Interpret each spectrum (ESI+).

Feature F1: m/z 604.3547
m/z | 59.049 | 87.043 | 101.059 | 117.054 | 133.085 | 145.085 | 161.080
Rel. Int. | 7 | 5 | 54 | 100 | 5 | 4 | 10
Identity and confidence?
C26H54NO14+; most likely C26H50O14 as [M+NH4]+. No structure assigned. tR 5.9 min.
Candidates for C26H50O14 [M+NH4]+, with the chance of each: 0.12 COC(=O)CCOCCOCCOCCOCCOCCOCCOCCOCCOCCOCCC(=O)OC | 0.09 CCOC(=O)CCOCCOCCOCCOCCOCCOCCOCCOCCOCCOCC(=O)OC | 0.03 COC(=O)COCCOCCOCCOCCOCCOCCOCCOCCOCCOCCOCC1CO1 (in silico) | 0.76 something else
Peak formulas, by exact mass: 59.049 C3H7O+ | 87.043 C4H7O2+ | 101.059 C5H9O2+ | 117.054 C5H9O3+ | 133.085 C6H13O3+ | 145.085 C7H13O3+ | 161.080 C7H13O4+

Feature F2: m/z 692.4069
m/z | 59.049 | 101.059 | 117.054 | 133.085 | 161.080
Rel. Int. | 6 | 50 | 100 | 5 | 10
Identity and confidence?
C30H62NO16+; most likely C30H58O16 as [M+NH4]+. No structure assigned. Class: Carboxylic acids and derivatives. tR 6.0 min.
Candidates for C30H58O16 [M+NH4]+, with the chance of each: 0.16 COC(=O)CCOCCOCCOCCOCCOCCOCCOCCOCCOCCOCCOCCOCCC(=O)OC | 0.13 CCOC(=O)CCOCCOCCOCCOCCOCCOCCOCCOCCOCCOCCOCCOCC(=O)OC | 0.04 CCC(=O)OCCOCCOCCOCCOCCOCCOCCOCCOCCOCCOCCOCCOCC(=O)OC (in silico) | 0.67 something else
Peak formulas, by exact mass: 59.049 C3H7O+ | 101.059 C5H9O2+ | 117.054 C5H9O3+ | 133.085 C6H13O3+ | 161.080 C7H13O4+

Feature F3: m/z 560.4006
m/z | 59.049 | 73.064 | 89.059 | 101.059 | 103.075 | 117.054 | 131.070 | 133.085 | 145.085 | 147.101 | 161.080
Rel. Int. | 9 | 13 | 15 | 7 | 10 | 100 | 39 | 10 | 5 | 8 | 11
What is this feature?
C26H58NO11+; most likely C26H54O11 as [M+NH4]+. No structure assigned. tR 6.1 min.
Peak formulas, by exact mass: 59.049 C3H7O+ | 73.064 C4H9O+ | 89.059 C4H9O2+ | 101.059 C5H9O2+ | 103.075 C5H11O2+ | 117.054 C5H9O3+ | 131.070 C6H11O3+ | 133.085 C6H13O3+ | 145.085 C7H13O3+ | 147.101 C7H15O3+ | 161.080 C7H13O4+

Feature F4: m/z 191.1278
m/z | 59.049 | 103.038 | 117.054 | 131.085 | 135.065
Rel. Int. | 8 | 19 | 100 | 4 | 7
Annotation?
C9H19O4+; most likely C9H18O4 as [M+H]+. No structure assigned. tR 6.1 min.
Peak formulas, by exact mass: 59.049 C3H7O+ | 103.038 C4H7O3+ (C5H12O lost) | 117.054 C5H9O3+ (C4H10O lost) | 135.065 C5H11O4+ (C4H8 lost)

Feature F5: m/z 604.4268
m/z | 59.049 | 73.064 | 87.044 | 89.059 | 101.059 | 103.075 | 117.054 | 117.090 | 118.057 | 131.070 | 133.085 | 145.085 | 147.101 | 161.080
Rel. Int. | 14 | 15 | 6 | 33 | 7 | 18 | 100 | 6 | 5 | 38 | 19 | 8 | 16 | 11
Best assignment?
C28H62NO12+; most likely C28H58O12 as [M+NH4]+. No structure assigned. Class: Organooxygen compounds. tR 6.2 min.
Peak formulas, by exact mass: 59.049 C3H7O+ | 73.064 C4H9O+ | 87.044 C4H7O2+ | 89.059 C4H9O2+ | 101.059 C5H9O2+ | 103.075 C5H11O2+ | 117.054 C5H9O3+ | 117.090 C6H13O2+ | 131.070 C6H11O3+ | 133.085 C6H13O3+ | 145.085 C7H13O3+ | 147.101 C7H15O3+ | 161.080 C7H13O4+

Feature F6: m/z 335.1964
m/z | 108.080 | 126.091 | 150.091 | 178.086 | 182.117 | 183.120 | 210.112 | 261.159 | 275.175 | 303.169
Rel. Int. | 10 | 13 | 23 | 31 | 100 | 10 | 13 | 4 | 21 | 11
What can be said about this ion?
C18H27N2O4+; most likely C18H26N2O4 as [M+H]+. No structure assigned. tR 6.3 min.
Peak formulas, by exact mass: 108.080 C7H10N+ | 126.091 C7H12NO+ | 150.091 C9H12NO+ | 178.086 C10H12NO2+ | 182.117 C10H16NO2+ | 210.112 C11H16NO3+ | 261.159 C15H21N2O2+ (C3H6O2 lost) | 275.175 C16H23N2O2+ (C2H4O2 lost) | 303.169 C17H23N2O3+ (CH4O lost)

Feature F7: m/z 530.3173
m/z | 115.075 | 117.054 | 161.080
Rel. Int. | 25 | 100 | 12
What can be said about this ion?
C23H48NO12+; most likely C23H44O12 as [M+NH4]+. No structure assigned. Class: Carboxylic acids and derivatives. tR 6.3 min.
Candidates, with the chance of each: 0.39 C=COCCOCCOCCOCCOCCOCCOCCOCCOCCOCC(=O)OC as [M+NH4]+ | 0.03 COC(=O)COCCOCCOCCOCCOCCOCCOCCOCCOCCOCCN as [M+H]+ | 0.03 COC(=O)COCCOCCOCCOCCOCCOCCOCCOCC(=O)OC(C)(C)C as [M+NH4]+ | 0.55 something else
Peak formulas, by exact mass: 115.075 C6H11O2+ | 117.054 C5H9O3+ | 161.080 C7H13O4+

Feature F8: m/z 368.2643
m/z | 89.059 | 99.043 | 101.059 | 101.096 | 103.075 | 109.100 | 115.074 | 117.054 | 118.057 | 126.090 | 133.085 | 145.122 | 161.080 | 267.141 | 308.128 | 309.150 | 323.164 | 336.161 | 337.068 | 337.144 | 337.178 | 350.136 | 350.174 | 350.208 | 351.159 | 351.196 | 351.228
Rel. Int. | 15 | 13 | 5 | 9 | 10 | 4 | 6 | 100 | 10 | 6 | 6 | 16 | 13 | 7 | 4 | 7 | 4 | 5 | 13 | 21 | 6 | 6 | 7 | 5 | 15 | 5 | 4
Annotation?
C17H38NO7+; most likely C17H34O7 as [M+NH4]+. No structure assigned. tR 6.5 min.
Candidates for C17H34O7 [M+NH4]+, with the chance of each: 0.32 CCCCOCCOCCOCCOCCOCCC(=O)OCC | 0.20 CCCCCCOCCOCCOCCOCCOCC(=O)OC | 0.48 something else
Peak formulas, by exact mass: 89.059 C4H9O2+ | 99.043 C5H7O2+ | 101.059 C5H9O2+ | 101.096 C6H13O+ | 103.075 C5H11O2+ | 109.100 C8H13+ | 115.074 C6H11O2+ | 117.054 C5H9O3+ | 133.085 C6H13O3+ | 145.122 C8H17O2+ | 161.080 C7H13O4+

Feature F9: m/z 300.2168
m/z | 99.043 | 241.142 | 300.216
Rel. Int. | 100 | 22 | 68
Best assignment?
The ion is C16H30NO4+. Class: Fatty Acyls. tR 6.6 min.
Candidates for C16H30NO4 [M]+, with the chance of each: 0.24 [4-carboxy-3-[(E)-oct-2-enoyl]oxybutyl]-trimethylazanium, CCCCCC=CC(=O)OC(CC[N+](C)(C)C)CC(=O)O | 0.76 something else
Peak formulas, by exact mass: 99.043 C5H7O2+ | 241.142 C13H21O4+ (C3H9N lost) | 300.216 C16H30NO4+ precursor

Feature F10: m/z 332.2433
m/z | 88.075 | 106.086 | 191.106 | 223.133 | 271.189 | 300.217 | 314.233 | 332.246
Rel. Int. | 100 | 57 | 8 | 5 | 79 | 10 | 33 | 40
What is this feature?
C17H34NO5+; most likely C17H33NO5 as [M+H]+. No structure assigned. tR 6.8 min.
Candidates for C17H33NO5 [M+H]+, with the chance of each: 0.21 O=C(O)CCCCCCCCCCCC(=O)OCCNCCO (in silico) | 0.79 something else
Peak formulas, by exact mass: 88.075 C4H10NO+ | 106.086 C4H12NO2+ | 271.189 C15H27O4+ (C2H7NO lost)

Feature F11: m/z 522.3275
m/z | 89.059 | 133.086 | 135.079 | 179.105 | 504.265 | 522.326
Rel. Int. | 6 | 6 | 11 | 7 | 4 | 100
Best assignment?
The ion is C25H48NO10+. Class: Phenol ethers. tR 6.8 min.
Peak formulas, by exact mass: 89.059 C4H9O2+ | 133.086 C6H13O3+ | 135.079 C9H11O+ | 179.105 C11H15O2+ | 522.326 C25H48NO10+ precursor

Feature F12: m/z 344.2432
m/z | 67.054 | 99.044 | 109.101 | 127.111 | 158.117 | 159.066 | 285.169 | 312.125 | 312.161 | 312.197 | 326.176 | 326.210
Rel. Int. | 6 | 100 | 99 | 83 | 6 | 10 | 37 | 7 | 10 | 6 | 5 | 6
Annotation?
The ion is C18H34NO5+. tR 6.8 min.
Peak formulas, by exact mass: 67.054 C5H7+ | 99.044 C5H7O2+ | 109.101 C8H13+ | 127.111 C8H15O+ | 158.117 C8H16NO2+ | 159.066 C7H11O4+ | 285.169 C15H25O5+ (C3H9N lost)

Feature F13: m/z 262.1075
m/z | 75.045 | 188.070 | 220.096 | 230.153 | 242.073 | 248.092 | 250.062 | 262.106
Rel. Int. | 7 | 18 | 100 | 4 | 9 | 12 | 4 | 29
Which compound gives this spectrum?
The ion is C14H16NO4+. tR 6.8 min.
Peak formulas, by exact mass: 188.070 C11H10NO2+ (C3H6O2 lost) | 220.096 C12H14NO3+ (C2H2O lost) | 248.092 C13H14NO4+ (CH2 lost) | 262.106 C14H16NO4+ precursor

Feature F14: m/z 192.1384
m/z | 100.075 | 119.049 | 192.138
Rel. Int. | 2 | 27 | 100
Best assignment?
The ion is C12H18NO+. Class: Benzene and substituted derivatives. tR 6.9 min.
Peak formulas, by exact mass: 100.075 C5H10NO+ (C7H8 lost) | 119.049 C8H7O+ (C4H11N lost) | 192.138 C12H18NO+ precursor

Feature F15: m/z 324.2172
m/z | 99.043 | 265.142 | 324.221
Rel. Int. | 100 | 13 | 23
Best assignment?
The ion is C18H30NO4+. tR 6.9 min.
Peak formulas, by exact mass: 99.043 C5H7O2+ | 265.142 C15H21O4+ (C3H9N lost)

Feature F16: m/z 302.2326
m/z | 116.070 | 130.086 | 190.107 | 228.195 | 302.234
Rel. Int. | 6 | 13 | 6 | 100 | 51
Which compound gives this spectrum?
The ion is C16H32NO4+. tR 7.0 min.
Peak formulas, by exact mass: 116.070 C5H10NO2+ | 130.086 C6H12NO2+ | 190.107 C8H16NO4+ | 228.195 C13H26NO2+ (C3H6O2 lost) | 302.234 C16H32NO4+ precursor

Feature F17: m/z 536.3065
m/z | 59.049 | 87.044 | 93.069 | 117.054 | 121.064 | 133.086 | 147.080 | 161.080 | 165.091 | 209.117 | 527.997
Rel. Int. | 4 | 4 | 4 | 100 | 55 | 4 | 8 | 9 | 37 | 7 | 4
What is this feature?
The ion is C25H46NO11+. tR 7.2 min.
Peak formulas, by exact mass: 59.049 C3H7O+ | 87.044 C4H7O2+ | 93.069 C7H9+ | 117.054 C5H9O3+ | 121.064 C8H9O+ | 133.086 C6H13O3+ | 147.080 C10H11O+ | 161.080 C7H13O4+ | 165.091 C10H13O2+ | 209.117 C12H17O3+

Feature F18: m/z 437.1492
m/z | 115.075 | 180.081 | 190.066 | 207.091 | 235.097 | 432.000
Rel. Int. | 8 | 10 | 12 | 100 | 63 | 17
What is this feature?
Best structure, with high confidence: Losartan carboxylic acid, CCCCc1nc(Cl)c(C(=O)O)n1Cc1ccc(-c2ccccc2-c2nn[nH]n2)cc1 (C22H21ClN6O2, [M+H]+). tR 7.5 min.
Candidates for C22H21ClN6O2 [M+H]+, with the chance of each: 0.94 Losartan carboxylic acid, CCCCc1nc(Cl)c(C(=O)O)n1Cc1ccc(-c2ccccc2-c2nn[nH]n2)cc1 | 0.06 something else
Peak formulas, by exact mass: 115.075 C6H11O2+ | 207.091 C14H11N2+ | 235.097 C14H11N4+ from *Cc1ccc(-c2ccccc2-c2nn[nH]n2)cc1

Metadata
Source given for the study: environmental samples
Instrument: LTQ Orbitrap Elite
Preparation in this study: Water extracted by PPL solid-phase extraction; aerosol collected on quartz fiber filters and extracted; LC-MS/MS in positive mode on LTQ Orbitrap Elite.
Run details: setting: river water (Tijuana River); extract: PPL solid-phase extraction; material: seawater or river water; method: LC-MS/MS positive mode, LTQ Orbitrap Elite; latitude and longitude as deposited: 32.55 N, 117.08 W; site: Tijuana River
Project: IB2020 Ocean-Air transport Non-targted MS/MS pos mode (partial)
